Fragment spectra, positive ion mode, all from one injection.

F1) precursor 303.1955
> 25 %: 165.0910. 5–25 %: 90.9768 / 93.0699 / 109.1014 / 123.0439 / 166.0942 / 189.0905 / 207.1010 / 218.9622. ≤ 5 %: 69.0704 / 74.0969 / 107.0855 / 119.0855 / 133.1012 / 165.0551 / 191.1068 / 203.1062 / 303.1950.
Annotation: C19H27O3+; most likely C19H26O3 as [M+H]+. No structure assigned. Estimated probability 0.90. Elutes at 5.5 min.
Peak assignments: m/z 303.1950 C19H27O3+ (precursor) | m/z 207.1010 C12H15O3+ (loss of C7H12) | m/z 189.0905 C12H13O2+ (loss of C7H14O) | m/z 165.0910 C10H13O2+ (loss of C9H14O) | m/z 165.0551 C9H9O3+ (loss of C10H18) | m/z 133.1012 C10H13+ (loss of C9H14O3) | m/z 123.0439 C7H7O2+ (loss of C12H20O) | m/z 119.0855 C9H11+ (loss of C10H16O3) | m/z 109.1014 C8H13+ (loss of C11H14O3) | m/z 107.0855 C8H11+ (loss of C11H16O3) | m/z 93.0699 C7H9+

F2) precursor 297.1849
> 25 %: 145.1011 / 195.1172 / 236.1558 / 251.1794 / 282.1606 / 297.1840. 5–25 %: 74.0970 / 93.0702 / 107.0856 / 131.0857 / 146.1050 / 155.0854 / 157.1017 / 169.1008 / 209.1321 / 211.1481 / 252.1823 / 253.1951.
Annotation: Ion formula C20H25O2+; adduct and structure open. Estimated probability 1.00. Elutes at 5.8 min.
Peak assignments: m/z 297.1840 C20H25O2+ (precursor) | m/z 253.1951 C19H25+ (loss of CO2) | m/z 251.1794 C19H23+ (loss of CH2O2) | m/z 236.1558 C18H20+• | m/z 211.1481 C16H19+ (loss of C4H6O2) | m/z 209.1321 C16H17+ (loss of C4H8O2) | m/z 195.1172 C15H15+ (loss of C5H10O2) | m/z 169.1008 C13H13+ (loss of C7H12O2) | m/z 157.1017 C12H13+ (loss of C8H12O2) | m/z 155.0854 C12H11+ (loss of C8H14O2) | m/z 145.1011 C11H13+ (loss of C9H12O2) | m/z 131.0857 C10H11+ (loss of C10H14O2) | m/z 107.0856 C8H11+ (loss of C12H14O2) | m/z 93.0702 C7H9+

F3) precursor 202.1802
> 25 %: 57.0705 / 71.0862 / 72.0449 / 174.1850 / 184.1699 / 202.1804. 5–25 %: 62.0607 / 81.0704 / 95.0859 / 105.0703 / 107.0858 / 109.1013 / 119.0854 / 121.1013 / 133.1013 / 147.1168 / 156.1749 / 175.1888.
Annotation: C11H24NO2+; most likely C11H23NO2 as [M+H]+. No structure assigned. Class: Carboxylic acids and derivatives. Estimated probability 0.92. Elutes at 5.9 min.
Peak assignments: m/z 202.1804 C11H24NO2+ (precursor) | m/z 184.1699 C11H22NO+ (loss of H2O) | m/z 174.1850 C10H24NO+ (loss of CO) | m/z 156.1749 C10H22N+ (loss of CH2O2) | m/z 121.1013 C9H13+ (loss of C2H11NO2) | m/z 109.1013 C8H13+ (loss of C3H11NO2) | m/z 107.0858 C8H11+ (loss of C3H13NO2) | m/z 105.0703 C8H9+ (loss of C3H15NO2) | m/z 95.0859 C7H11+ (loss of C4H13NO2) | m/z 81.0704 C6H9+ (loss of C5H15NO2) | m/z 72.0449 C3H6NO+ (loss of C8H18O) | m/z 71.0862 C5H11+ (loss of C6H13NO2) | m/z 62.0607 C2H8NO+ (loss of C9H16O) | m/z 57.0705 C4H9+ (loss of C7H15NO2)
Possible structures for C11H23NO2 [M+H]+ (probability): CCCCCCCCN(C=O)CCO (in silico): 0.19 | other: 0.81

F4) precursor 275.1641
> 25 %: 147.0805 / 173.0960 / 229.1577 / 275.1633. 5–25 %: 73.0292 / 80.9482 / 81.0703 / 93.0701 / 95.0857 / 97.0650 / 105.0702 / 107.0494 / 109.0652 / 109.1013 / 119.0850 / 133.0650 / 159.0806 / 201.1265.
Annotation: C17H23O3+; most likely C17H22O3 as [M+H]+. No structure assigned. Class: Prenol lipids. Estimated probability 0.94. Elutes at 6.0 min.
Peak assignments: m/z 275.1633 C17H23O3+ (precursor) | m/z 173.0960 C12H13O+ (loss of C5H10O2) | m/z 159.0806 C11H11O+ (loss of C6H12O2) | m/z 147.0805 C10H11O+ (loss of C7H12O2) | m/z 133.0650 C9H9O+ (loss of C8H14O2) | m/z 119.0850 C9H11+ (loss of C8H12O3) | m/z 109.1013 C8H13+ (loss of C9H10O3) | m/z 109.0652 C7H9O+ (loss of C10H14O2) | m/z 107.0494 C7H7O+ (loss of C10H16O2) | m/z 105.0702 C8H9+ (loss of C9H14O3) | m/z 97.0650 C6H9O+ (loss of C11H14O2) | m/z 95.0857 C7H11+ (loss of C10H12O3) | m/z 93.0701 C7H9+ (loss of C10H14O3) | m/z 81.0703 C6H9+ (loss of C11H14O3) | m/z 73.0292 C3H5O2+
Possible structures for C17H22O3 [M+H]+ (probability): Podocarpic acid, CC1(C(=O)O)CCCC2(C)c3cc(O)ccc3CCC12: 0.53 | 13-Hydroxy-8,11,13-podocarpatrien-18-oic acid, CC1(C(=O)O)CCCC2(C)c3ccc(O)cc3CCC12: 0.09 | CC12CCC(=O)C=C1CCC1C2=CCCC1(C)C(=O)O: 0.07 | other: 0.31

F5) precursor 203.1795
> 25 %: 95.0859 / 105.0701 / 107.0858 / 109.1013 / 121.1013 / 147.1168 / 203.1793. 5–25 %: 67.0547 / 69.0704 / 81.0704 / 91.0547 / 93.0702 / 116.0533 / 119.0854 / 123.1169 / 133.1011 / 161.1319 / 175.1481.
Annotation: Ion formula C15H23+; adduct and structure open. Estimated probability 1.00. Elutes at 6.1 min.
Peak assignments: m/z 203.1793 C15H23+ (precursor) | m/z 175.1481 C13H19+ (loss of C2H4) | m/z 161.1319 C12H17+ (loss of C3H6) | m/z 147.1168 C11H15+ (loss of C4H8) | m/z 133.1011 C10H13+ (loss of C5H10) | m/z 123.1169 C9H15+ (loss of C6H8) | m/z 121.1013 C9H13+ (loss of C6H10) | m/z 119.0854 C9H11+ (loss of C6H12) | m/z 109.1013 C8H13+ (loss of C7H10) | m/z 107.0858 C8H11+ (loss of C7H12) | m/z 105.0701 C8H9+ (loss of C7H14) | m/z 95.0859 C7H11+ (loss of C8H12) | m/z 93.0702 C7H9+ (loss of C8H14) | m/z 91.0547 C7H7+ (loss of C8H16) | m/z 81.0704 C6H9+ (loss of C9H14) | m/z 69.0704 C5H9+ (loss of C10H14) | m/z 67.0547 C5H7+ (loss of C10H16)

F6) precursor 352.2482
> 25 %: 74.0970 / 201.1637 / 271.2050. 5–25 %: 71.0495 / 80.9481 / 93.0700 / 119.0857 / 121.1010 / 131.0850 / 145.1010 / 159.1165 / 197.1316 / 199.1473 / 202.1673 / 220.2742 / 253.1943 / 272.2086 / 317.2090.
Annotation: Ion formula C20H34NO4+; adduct and structure open. Estimated probability 1.00. Elutes at 6.1 min.
Peak assignments: m/z 201.1637 C15H21+ (loss of C5H13NO4) | m/z 159.1165 C12H15+ (loss of C8H19NO4) | m/z 145.1010 C11H13+ | m/z 131.0850 C10H11+ | m/z 121.1010 C9H13+ | m/z 119.0857 C9H11+ | m/z 93.0700 C7H9+ | m/z 71.0495 C4H7O+

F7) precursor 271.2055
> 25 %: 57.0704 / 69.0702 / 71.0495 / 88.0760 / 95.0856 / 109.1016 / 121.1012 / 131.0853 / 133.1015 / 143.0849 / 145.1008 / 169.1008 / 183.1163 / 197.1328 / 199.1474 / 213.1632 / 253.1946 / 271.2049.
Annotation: Ion formula C19H27O+; adduct and structure open. Estimated probability 1.00. Elutes at 6.1 min.
Peak assignments: m/z 271.2049 C19H27O+ (precursor) | m/z 253.1946 C19H25+ (loss of H2O) | m/z 213.1632 C16H21+ (loss of C3H6O) | m/z 197.1328 C15H17+ (loss of C4H10O) | m/z 183.1163 C14H15+ (loss of C5H12O) | m/z 169.1008 C13H13+ (loss of C6H14O) | m/z 145.1008 C11H13+ (loss of C8H14O) | m/z 143.0849 C11H11+ (loss of C8H16O) | m/z 133.1015 C10H13+ (loss of C9H14O) | m/z 131.0853 C10H11+ (loss of C9H16O) | m/z 121.1012 C9H13+ (loss of C10H14O) | m/z 109.1016 C8H13+ (loss of C11H14O) | m/z 95.0856 C7H11+ (loss of C12H16O) | m/z 71.0495 C4H7O+ | m/z 69.0702 C5H9+ | m/z 57.0704 C4H9+

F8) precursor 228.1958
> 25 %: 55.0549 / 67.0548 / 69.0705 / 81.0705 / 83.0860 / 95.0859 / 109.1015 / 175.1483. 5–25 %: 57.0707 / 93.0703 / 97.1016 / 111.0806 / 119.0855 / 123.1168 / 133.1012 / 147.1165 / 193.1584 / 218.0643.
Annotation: Ion formula C13H26NO2+; adduct and structure open. Class: Fatty Acyls. Estimated probability 1.00. Elutes at 6.2 min.
Peak assignments: m/z 193.1584 C13H21O+ (loss of H2O + NH3) | m/z 175.1483 C13H19+ (loss of 2 H2O + NH3) | m/z 147.1165 C11H15+ (loss of C2H11NO2) | m/z 133.1012 C10H13+ (loss of C3H13NO2) | m/z 123.1168 C9H15+ (loss of C4H11NO2) | m/z 119.0855 C9H11+ (loss of C4H15NO2) | m/z 111.0806 C7H11O+ (loss of C6H15NO) | m/z 109.1015 C8H13+ (loss of C5H13NO2) | m/z 97.1016 C7H13+ (loss of C6H13NO2) | m/z 95.0859 C7H11+ (loss of C6H15NO2) | m/z 93.0703 C7H9+ (loss of C6H17NO2) | m/z 83.0860 C6H11+ (loss of C7H15NO2) | m/z 81.0705 C6H9+ (loss of C7H17NO2) | m/z 69.0705 C5H9+ (loss of C8H17NO2) | m/z 67.0548 C5H7+ (loss of C8H19NO2) | m/z 57.0707 C4H9+ (loss of C9H17NO2) | m/z 55.0549 C4H7+ (loss of C9H19NO2)

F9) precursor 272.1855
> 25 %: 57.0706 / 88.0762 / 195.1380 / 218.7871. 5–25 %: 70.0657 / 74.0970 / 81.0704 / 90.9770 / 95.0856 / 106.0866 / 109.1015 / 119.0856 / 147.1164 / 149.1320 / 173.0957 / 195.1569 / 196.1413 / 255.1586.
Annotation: Ion formula C14H26NO4+; adduct and structure open. Estimated probability 0.99. Elutes at 6.2 min.
Peak assignments: m/z 255.1586 C14H23O4+ (loss of NH3) | m/z 195.1380 C12H19O2+ (loss of C2H7NO2) | m/z 173.0957 C12H13O+ (loss of C2H13NO3) | m/z 149.1320 C11H17+ (loss of C3H9NO4) | m/z 147.1164 C11H15+ (loss of C3H11NO4) | m/z 119.0856 C9H11+ (loss of C5H15NO4) | m/z 109.1015 C8H13+ (loss of C6H13NO4) | m/z 95.0856 C7H11+ (loss of C7H15NO4) | m/z 81.0704 C6H9+ (loss of C8H17NO4) | m/z 57.0706 C4H9+

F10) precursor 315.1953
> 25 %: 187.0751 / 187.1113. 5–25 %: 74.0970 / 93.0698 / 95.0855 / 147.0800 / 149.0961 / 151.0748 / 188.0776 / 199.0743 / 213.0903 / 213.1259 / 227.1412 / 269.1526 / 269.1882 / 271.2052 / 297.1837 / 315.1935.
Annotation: Ion formula C20H27O3+; adduct and structure open. Estimated probability 0.99. Elutes at 6.3 min.
Peak assignments: m/z 315.1935 C20H27O3+ (precursor) | m/z 271.2052 C19H27O+ (loss of CO2) | m/z 187.1113 C13H15O+ (loss of C7H12O2) | m/z 187.0751 C12H11O2+ (loss of C8H16O) | m/z 151.0748 C9H11O2+ (loss of C11H16O) | m/z 149.0961 C10H13O+ (loss of C10H14O2) | m/z 147.0800 C10H11O+ (loss of C10H16O2) | m/z 95.0855 C7H11+ | m/z 93.0698 C7H9+

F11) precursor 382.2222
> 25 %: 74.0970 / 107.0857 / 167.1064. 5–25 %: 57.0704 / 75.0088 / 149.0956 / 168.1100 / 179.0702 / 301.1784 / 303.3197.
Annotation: Ion formula C20H32NO6+; adduct and structure open. Estimated probability 1.00. Elutes at 6.3 min.
Peak assignments: m/z 179.0702 C10H11O3+ | m/z 167.1064 C10H15O2+ | m/z 149.0956 C10H13O+ | m/z 107.0857 C8H11+ | m/z 57.0704 C4H9+

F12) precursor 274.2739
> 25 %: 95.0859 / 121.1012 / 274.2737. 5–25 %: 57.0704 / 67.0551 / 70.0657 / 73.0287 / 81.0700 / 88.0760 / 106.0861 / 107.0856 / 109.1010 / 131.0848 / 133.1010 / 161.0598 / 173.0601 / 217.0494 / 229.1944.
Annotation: Ion formula C16H36NO2+; adduct and structure open. Estimated probability 1.00. Elutes at 6.3 min.
Peak assignments: m/z 274.2737 C16H36NO2+ (precursor) | m/z 121.1012 C9H13+ (loss of C7H23NO2) | m/z 109.1010 C8H13+ (loss of C8H23NO2) | m/z 107.0856 C8H11+ (loss of C8H25NO2) | m/z 95.0859 C7H11+ (loss of C9H25NO2) | m/z 81.0700 C6H9+ (loss of C10H27NO2) | m/z 73.0287 C3H5O2+ | m/z 67.0551 C5H7+ | m/z 57.0704 C4H9+

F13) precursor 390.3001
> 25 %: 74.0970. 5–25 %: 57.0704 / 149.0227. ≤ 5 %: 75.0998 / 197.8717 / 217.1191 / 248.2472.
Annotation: Ion formula C24H40NO3+; adduct and structure open. Estimated probability 0.99. Elutes at 6.5 min.
Peak assignments: m/z 149.0227 C8H5O3+ | m/z 74.0970 C4H12N+ | m/z 57.0704 C4H9+

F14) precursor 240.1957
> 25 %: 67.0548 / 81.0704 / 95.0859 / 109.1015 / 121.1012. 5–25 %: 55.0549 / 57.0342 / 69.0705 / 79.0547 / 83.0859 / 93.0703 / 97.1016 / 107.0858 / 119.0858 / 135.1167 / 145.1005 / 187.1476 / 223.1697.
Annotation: Ion formula C14H26NO2+; adduct and structure open. Estimated probability 0.99. Elutes at 6.5 min.
Peak assignments: m/z 223.1697 C14H23O2+ (loss of NH3) | m/z 187.1476 C14H19+ (loss of 2 H2O + NH3) | m/z 145.1005 C11H13+ (loss of C3H13NO2) | m/z 135.1167 C10H15+ (loss of C4H11NO2) | m/z 121.1012 C9H13+ (loss of C5H13NO2) | m/z 119.0858 C9H11+ (loss of C5H15NO2) | m/z 109.1015 C8H13+ (loss of C6H13NO2) | m/z 107.0858 C8H11+ (loss of C6H15NO2) | m/z 97.1016 C7H13+ (loss of C7H13NO2) | m/z 95.0859 C7H11+ (loss of C7H15NO2) | m/z 93.0703 C7H9+ (loss of C7H17NO2) | m/z 83.0859 C6H11+ (loss of C8H15NO2) | m/z 81.0704 C6H9+ (loss of C8H17NO2) | m/z 79.0547 C6H7+ (loss of C8H19NO2) | m/z 69.0705 C5H9+ (loss of C9H17NO2) | m/z 67.0548 C5H7+ (loss of C9H19NO2) | m/z 57.0342 C3H5O+ (loss of C11H21NO) | m/z 55.0549 C4H7+ (loss of C10H19NO2)

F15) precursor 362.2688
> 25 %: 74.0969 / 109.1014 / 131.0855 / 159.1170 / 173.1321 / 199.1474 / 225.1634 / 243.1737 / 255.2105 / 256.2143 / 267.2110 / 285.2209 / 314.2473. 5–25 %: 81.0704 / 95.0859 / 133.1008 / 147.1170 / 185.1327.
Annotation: Ion formula C22H36NO3+; adduct and structure open. Estimated probability 1.00. Elutes at 6.5 min.
Peak assignments: m/z 285.2209 C20H29O+ (loss of C2H7NO2) | m/z 267.2110 C20H27+ (loss of C2H9NO3) | m/z 255.2105 C19H27+ (loss of C3H9NO3) | m/z 185.1327 C14H17+ (loss of C8H19NO3) | m/z 173.1321 C13H17+ (loss of C9H19NO3) | m/z 159.1170 C12H15+ | m/z 147.1170 C11H15+ | m/z 133.1008 C10H13+ | m/z 131.0855 C10H11+ | m/z 109.1014 C8H13+ | m/z 95.0859 C7H11+ | m/z 81.0704 C6H9+

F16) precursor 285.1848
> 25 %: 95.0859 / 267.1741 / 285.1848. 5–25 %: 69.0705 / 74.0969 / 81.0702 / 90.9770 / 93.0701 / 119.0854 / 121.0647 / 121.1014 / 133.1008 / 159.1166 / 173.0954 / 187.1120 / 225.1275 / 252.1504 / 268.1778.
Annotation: Ion formula C19H25O2+; adduct and structure open. Estimated probability 1.00. Elutes at 6.6 min.
Peak assignments: m/z 285.1848 C19H25O2+ (precursor) | m/z 267.1741 C19H23O+ (loss of H2O) | m/z 252.1504 C18H20O+• | m/z 225.1275 C16H17O+ (loss of C3H8O) | m/z 187.1120 C13H15O+ (loss of C6H10O) | m/z 159.1166 C12H15+ (loss of C7H10O2) | m/z 133.1008 C10H13+ (loss of C9H12O2) | m/z 121.1014 C9H13+ (loss of C10H12O2) | m/z 121.0647 C8H9O+ (loss of C11H16O) | m/z 119.0854 C9H11+ (loss of C10H14O2) | m/z 95.0859 C7H11+ (loss of C12H14O2) | m/z 93.0701 C7H9+ (loss of C12H16O2) | m/z 81.0702 C6H9+ | m/z 69.0705 C5H9+

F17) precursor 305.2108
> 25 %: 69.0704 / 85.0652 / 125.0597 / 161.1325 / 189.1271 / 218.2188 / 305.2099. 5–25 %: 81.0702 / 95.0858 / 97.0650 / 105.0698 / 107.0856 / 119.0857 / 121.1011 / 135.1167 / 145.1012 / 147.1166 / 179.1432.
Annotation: Ion formula C19H29O3+; adduct and structure open. Estimated probability 1.00. Elutes at 6.7 min.
Peak assignments: m/z 305.2099 C19H29O3+ (precursor) | m/z 189.1271 C13H17O+ (loss of C6H12O2) | m/z 179.1432 C12H19O+ (loss of C7H10O2) | m/z 161.1325 C12H17+ (loss of C7H12O3) | m/z 147.1166 C11H15+ (loss of C8H14O3) | m/z 145.1012 C11H13+ (loss of C8H16O3) | m/z 135.1167 C10H15+ (loss of C9H14O3) | m/z 125.0597 C7H9O2+ (loss of C12H20O) | m/z 121.1011 C9H13+ (loss of C10H16O3) | m/z 119.0857 C9H11+ (loss of C10H18O3) | m/z 107.0856 C8H11+ (loss of C11H18O3) | m/z 105.0698 C8H9+ | m/z 97.0650 C6H9O+ | m/z 95.0858 C7H11+ | m/z 85.0652 C5H9O+ | m/z 81.0702 C6H9+ | m/z 69.0704 C5H9+

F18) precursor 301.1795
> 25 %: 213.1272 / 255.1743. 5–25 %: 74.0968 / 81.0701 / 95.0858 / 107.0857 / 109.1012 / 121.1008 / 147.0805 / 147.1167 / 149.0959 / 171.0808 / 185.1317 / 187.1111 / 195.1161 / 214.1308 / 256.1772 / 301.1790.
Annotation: Ion formula C19H25O3+; adduct and structure open. Estimated probability 1.00. Elutes at 6.8 min.
Peak assignments: m/z 301.1790 C19H25O3+ (precursor) | m/z 255.1743 C18H23O+ (loss of CH2O2) | m/z 213.1272 C15H17O+ (loss of C4H8O2) | m/z 187.1111 C13H15O+ (loss of C6H10O2) | m/z 171.0808 C12H11O+ (loss of C7H14O2) | m/z 149.0959 C10H13O+ (loss of C9H12O2) | m/z 147.1167 C11H15+ (loss of C8H10O3) | m/z 147.0805 C10H11O+ (loss of C9H14O2) | m/z 121.1008 C9H13+ (loss of C10H12O3) | m/z 109.1012 C8H13+ (loss of C11H12O3) | m/z 107.0857 C8H11+ (loss of C11H14O3) | m/z 95.0858 C7H11+ | m/z 81.0701 C6H9+

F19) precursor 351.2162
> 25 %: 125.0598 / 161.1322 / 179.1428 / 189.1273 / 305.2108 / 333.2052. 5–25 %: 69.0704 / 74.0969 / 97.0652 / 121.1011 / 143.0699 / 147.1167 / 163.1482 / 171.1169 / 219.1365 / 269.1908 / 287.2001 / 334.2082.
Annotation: C20H31O5+; most likely C20H30O5 as [M+H]+. No structure assigned. Estimated probability 0.93. Elutes at 6.8 min.
Peak assignments: m/z 305.2108 C19H29O3+ (loss of CH2O2) | m/z 287.2001 C19H27O2+ (loss of CH2O2 + H2O) | m/z 269.1908 C19H25O+ (loss of CH6O4) | m/z 189.1273 C13H17O+ (loss of C7H14O4) | m/z 179.1428 C12H19O+ (loss of C8H12O4) | m/z 171.1169 C13H15+ (loss of C7H16O5) | m/z 163.1482 C12H19+ (loss of C8H12O5) | m/z 161.1322 C12H17+ (loss of C8H14O5) | m/z 147.1167 C11H15+ | m/z 143.0699 C7H11O3+ | m/z 125.0598 C7H9O2+ | m/z 121.1011 C9H13+ | m/z 97.0652 C6H9O+ | m/z 69.0704 C5H9+

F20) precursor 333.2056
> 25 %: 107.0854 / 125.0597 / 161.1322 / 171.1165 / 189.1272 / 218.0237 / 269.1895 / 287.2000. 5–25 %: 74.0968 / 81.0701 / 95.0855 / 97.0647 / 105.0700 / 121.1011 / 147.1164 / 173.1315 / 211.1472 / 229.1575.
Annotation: Ion formula C20H29O4+; adduct and structure open. Estimated probability 1.00. Elutes at 6.8 min.
Peak assignments: m/z 269.1895 C19H25O+ (loss of CH2O2 + H2O) | m/z 189.1272 C13H17O+ (loss of C7H12O3) | m/z 171.1165 C13H15+ (loss of C7H14O4) | m/z 161.1322 C12H17+ (loss of C8H12O4) | m/z 147.1164 C11H15+ (loss of C9H14O4) | m/z 125.0597 C7H9O2+ | m/z 121.1011 C9H13+ | m/z 107.0854 C8H11+ | m/z 105.0700 C8H9+ | m/z 97.0647 C6H9O+ | m/z 95.0855 C7H11+ | m/z 81.0701 C6H9+

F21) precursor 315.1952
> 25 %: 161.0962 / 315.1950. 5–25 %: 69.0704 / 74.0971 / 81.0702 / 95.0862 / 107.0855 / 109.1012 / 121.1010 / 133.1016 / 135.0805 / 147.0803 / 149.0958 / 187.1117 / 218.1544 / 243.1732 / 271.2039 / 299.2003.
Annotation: Ion formula C20H27O3+; adduct and structure open. Estimated probability 1.00. Elutes at 6.8 min.
Peak assignments: m/z 315.1950 C20H27O3+ (precursor) | m/z 187.1117 C13H15O+ (loss of C7H12O2) | m/z 161.0962 C11H13O+ (loss of C9H14O2) | m/z 149.0958 C10H13O+ (loss of C10H14O2) | m/z 147.0803 C10H11O+ (loss of C10H16O2) | m/z 135.0805 C9H11O+ (loss of C11H16O2) | m/z 133.1016 C10H13+ (loss of C10H14O3) | m/z 121.1010 C9H13+ (loss of C11H14O3) | m/z 109.1012 C8H13+ | m/z 107.0855 C8H11+ | m/z 95.0862 C7H11+ | m/z 81.0702 C6H9+ | m/z 69.0704 C5H9+
Possible structures for C20H26O3 [M+H]+ (probability): 12-Oxograndiflorenic acid, C=C1CC23CCC4C(C)(C(=O)O)CCCC4(C)C2=CC(=O)C1C3: 0.06 | CC(C)c1ccc2c(c1)C(=O)CC1C(C)(C(=O)O)CCCC21C: 0.05 | C=CC1(C)C=C2CCC3C(C)(C(=O)O)CCCC3(C)C2=CC1=O (in silico): 0.05 | other: 0.84

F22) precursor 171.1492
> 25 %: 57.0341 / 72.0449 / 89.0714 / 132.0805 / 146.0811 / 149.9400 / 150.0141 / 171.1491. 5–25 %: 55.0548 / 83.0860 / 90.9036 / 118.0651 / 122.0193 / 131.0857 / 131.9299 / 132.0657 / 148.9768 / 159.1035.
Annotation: C9H19N2O+; most likely C9H18N2O as [M+H]+. No structure assigned. Estimated probability 0.97. Elutes at 7.0 min.
Peak assignments: m/z 171.1491 C9H19N2O+ (precursor) | m/z 89.0714 C3H9N2O+ (loss of C6H10) | m/z 83.0860 C6H11+ (loss of C3H8N2O) | m/z 72.0449 C3H6NO+ (loss of C6H13N) | m/z 57.0341 C3H5O+ (loss of C6H14N2) | m/z 55.0548 C4H7+ (loss of C5H12N2O)

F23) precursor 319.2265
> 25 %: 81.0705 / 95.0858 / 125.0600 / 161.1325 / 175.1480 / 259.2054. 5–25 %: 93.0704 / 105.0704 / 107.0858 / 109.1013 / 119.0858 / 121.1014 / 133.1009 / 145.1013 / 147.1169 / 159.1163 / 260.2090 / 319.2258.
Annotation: Ion formula C20H31O3+; adduct and structure open. Estimated probability 0.99. Elutes at 7.0 min.
Peak assignments: m/z 319.2258 C20H31O3+ (precursor) | m/z 259.2054 C18H27O+ (loss of C2H4O2) | m/z 175.1480 C13H19+ (loss of C7H12O3) | m/z 161.1325 C12H17+ (loss of C8H14O3) | m/z 159.1163 C12H15+ (loss of C8H16O3) | m/z 147.1169 C11H15+ (loss of C9H16O3) | m/z 145.1013 C11H13+ (loss of C9H18O3) | m/z 133.1009 C10H13+ (loss of C10H18O3) | m/z 125.0600 C7H9O2+ (loss of C13H22O) | m/z 121.1014 C9H13+ (loss of C11H18O3) | m/z 119.0858 C9H11+ | m/z 109.1013 C8H13+ | m/z 107.0858 C8H11+ | m/z 105.0704 C8H9+ | m/z 95.0858 C7H11+ | m/z 93.0704 C7H9+ | m/z 81.0705 C6H9+

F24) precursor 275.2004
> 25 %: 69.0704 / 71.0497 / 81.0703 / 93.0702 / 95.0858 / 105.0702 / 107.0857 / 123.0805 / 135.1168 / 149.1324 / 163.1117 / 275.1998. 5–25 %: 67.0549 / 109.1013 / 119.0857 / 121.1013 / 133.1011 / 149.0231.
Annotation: Ion formula C18H27O2+; adduct and structure open. Estimated probability 1.00. Elutes at 7.1 min.
Peak assignments: m/z 275.1998 C18H27O2+ (precursor) | m/z 163.1117 C11H15O+ (loss of C7H12O) | m/z 149.1324 C11H17+ (loss of C7H10O2) | m/z 135.1168 C10H15+ (loss of C8H12O2) | m/z 133.1011 C10H13+ (loss of C8H14O2) | m/z 123.0805 C8H11O+ (loss of C10H16O) | m/z 121.1013 C9H13+ (loss of C9H14O2) | m/z 119.0857 C9H11+ (loss of C9H16O2) | m/z 109.1013 C8H13+ (loss of C10H14O2) | m/z 107.0857 C8H11+ (loss of C10H16O2) | m/z 105.0702 C8H9+ (loss of C10H18O2) | m/z 95.0858 C7H11+ (loss of C11H16O2) | m/z 93.0702 C7H9+ (loss of C11H18O2) | m/z 81.0703 C6H9+ (loss of C12H18O2) | m/z 71.0497 C4H7O+ | m/z 69.0704 C5H9+ | m/z 67.0549 C5H7+

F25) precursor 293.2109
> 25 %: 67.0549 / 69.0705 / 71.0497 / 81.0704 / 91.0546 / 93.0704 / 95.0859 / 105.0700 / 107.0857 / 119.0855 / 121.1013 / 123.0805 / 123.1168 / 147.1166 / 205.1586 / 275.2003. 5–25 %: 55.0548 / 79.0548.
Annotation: Ion formula C18H29O3+; adduct and structure open. Estimated probability 1.00. Elutes at 7.1 min.
Peak assignments: m/z 275.2003 C18H27O2+ (loss of H2O) | m/z 205.1586 C14H21O+ (loss of C4H8O2) | m/z 147.1166 C11H15+ (loss of C7H14O3) | m/z 123.1168 C9H15+ (loss of C9H14O3) | m/z 123.0805 C8H11O+ (loss of C10H18O2) | m/z 121.1013 C9H13+ (loss of C9H16O3) | m/z 119.0855 C9H11+ (loss of C9H18O3) | m/z 107.0857 C8H11+ (loss of C10H18O3) | m/z 105.0700 C8H9+ (loss of C10H20O3) | m/z 95.0859 C7H11+ (loss of C11H18O3) | m/z 93.0704 C7H9+ | m/z 91.0546 C7H7+ | m/z 81.0704 C6H9+ | m/z 79.0548 C6H7+ | m/z 71.0497 C4H7O+ | m/z 69.0705 C5H9+ | m/z 67.0549 C5H7+ | m/z 55.0548 C4H7+

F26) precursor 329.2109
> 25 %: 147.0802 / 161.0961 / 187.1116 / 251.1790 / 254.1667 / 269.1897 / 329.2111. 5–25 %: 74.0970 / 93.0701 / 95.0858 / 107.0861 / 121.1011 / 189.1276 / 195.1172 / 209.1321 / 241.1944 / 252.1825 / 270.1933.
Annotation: Ion formula C21H29O3+; adduct and structure open. Estimated probability 1.00. Elutes at 7.1 min.
Peak assignments: m/z 329.2111 C21H29O3+ (precursor) | m/z 269.1897 C19H25O+ (loss of C2H4O2) | m/z 254.1667 C18H22O+• | m/z 251.1790 C19H23+ (loss of C2H6O3) | m/z 209.1321 C16H17+ (loss of C5H12O3) | m/z 195.1172 C15H15+ (loss of C6H14O3) | m/z 189.1276 C13H17O+ (loss of C8H12O2) | m/z 187.1116 C13H15O+ (loss of C8H14O2) | m/z 161.0961 C11H13O+ (loss of C10H16O2) | m/z 147.0802 C10H11O+ (loss of C11H18O2) | m/z 121.1011 C9H13+ | m/z 107.0861 C8H11+ | m/z 95.0858 C7H11+ | m/z 93.0701 C7H9+

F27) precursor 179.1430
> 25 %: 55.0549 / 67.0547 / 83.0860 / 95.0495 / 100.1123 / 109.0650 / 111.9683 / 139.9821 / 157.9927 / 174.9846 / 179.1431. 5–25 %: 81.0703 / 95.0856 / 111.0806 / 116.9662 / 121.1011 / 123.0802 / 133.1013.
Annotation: Ion formula C12H19O+; adduct and structure open. Estimated probability 1.00. Elutes at 7.1 min.
Peak assignments: m/z 179.1431 C12H19O+ (precursor) | m/z 133.1013 C10H13+ (loss of C2H6O) | m/z 123.0802 C8H11O+ (loss of C4H8) | m/z 121.1011 C9H13+ (loss of C3H6O) | m/z 111.0806 C7H11O+ (loss of C5H8) | m/z 109.0650 C7H9O+ (loss of C5H10) | m/z 95.0856 C7H11+ (loss of C5H8O) | m/z 95.0495 C6H7O+ (loss of C6H12) | m/z 83.0860 C6H11+ (loss of C6H8O) | m/z 81.0703 C6H9+ (loss of C6H10O) | m/z 67.0547 C5H7+ (loss of C7H12O) | m/z 55.0549 C4H7+ (loss of C8H12O)

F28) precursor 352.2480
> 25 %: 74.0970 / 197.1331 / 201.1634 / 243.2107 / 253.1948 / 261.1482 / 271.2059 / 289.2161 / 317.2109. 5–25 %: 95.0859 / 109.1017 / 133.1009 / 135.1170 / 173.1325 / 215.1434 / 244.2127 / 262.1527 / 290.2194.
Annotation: Ion formula C20H34NO4+; adduct and structure open. Estimated probability 1.00. Elutes at 7.2 min.
Peak assignments: m/z 317.2109 C20H29O3+ (loss of H2O + NH3) | m/z 289.2161 C19H29O2+ (loss of CH5NO2) | m/z 271.2059 C19H27O+ (loss of CH7NO3) | m/z 253.1948 C19H25+ (loss of CH9NO4) | m/z 243.2107 C18H27+ (loss of C2H7NO4) | m/z 201.1634 C15H21+ (loss of C5H13NO4) | m/z 173.1325 C13H17+ (loss of C7H17NO4) | m/z 135.1170 C10H15+ | m/z 133.1009 C10H13+ | m/z 109.1017 C8H13+ | m/z 95.0859 C7H11+

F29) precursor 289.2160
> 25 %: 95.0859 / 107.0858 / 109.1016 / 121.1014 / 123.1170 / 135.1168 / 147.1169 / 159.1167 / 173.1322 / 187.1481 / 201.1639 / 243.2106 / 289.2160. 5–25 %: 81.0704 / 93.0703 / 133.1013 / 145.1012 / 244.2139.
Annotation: Ion formula C19H29O2+; adduct and structure open. Class: Prenol lipids. Estimated probability 1.00. Elutes at 7.2 min.
Peak assignments: m/z 289.2160 C19H29O2+ (precursor) | m/z 243.2106 C18H27+ (loss of CH2O2) | m/z 201.1639 C15H21+ (loss of C4H8O2) | m/z 187.1481 C14H19+ (loss of C5H10O2) | m/z 173.1322 C13H17+ (loss of C6H12O2) | m/z 159.1167 C12H15+ (loss of C7H14O2) | m/z 147.1169 C11H15+ (loss of C8H14O2) | m/z 145.1012 C11H13+ (loss of C8H16O2) | m/z 135.1168 C10H15+ (loss of C9H14O2) | m/z 133.1013 C10H13+ (loss of C9H16O2) | m/z 123.1170 C9H15+ (loss of C10H14O2) | m/z 121.1014 C9H13+ (loss of C10H16O2) | m/z 109.1016 C8H13+ (loss of C11H16O2) | m/z 107.0858 C8H11+ (loss of C11H18O2) | m/z 95.0859 C7H11+ (loss of C12H18O2) | m/z 93.0703 C7H9+ (loss of C12H20O2) | m/z 81.0704 C6H9+

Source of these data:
Source given for the study: environmental samples
Mass spectrometer: Q Exactive HF
Preparation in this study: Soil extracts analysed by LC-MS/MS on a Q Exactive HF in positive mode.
Method: positive mode LC-MS/MS, Q Exactive HF
Setting: forest
Material: forest soil
Study: Tuebingen Forest Soil Meta-Metabolome
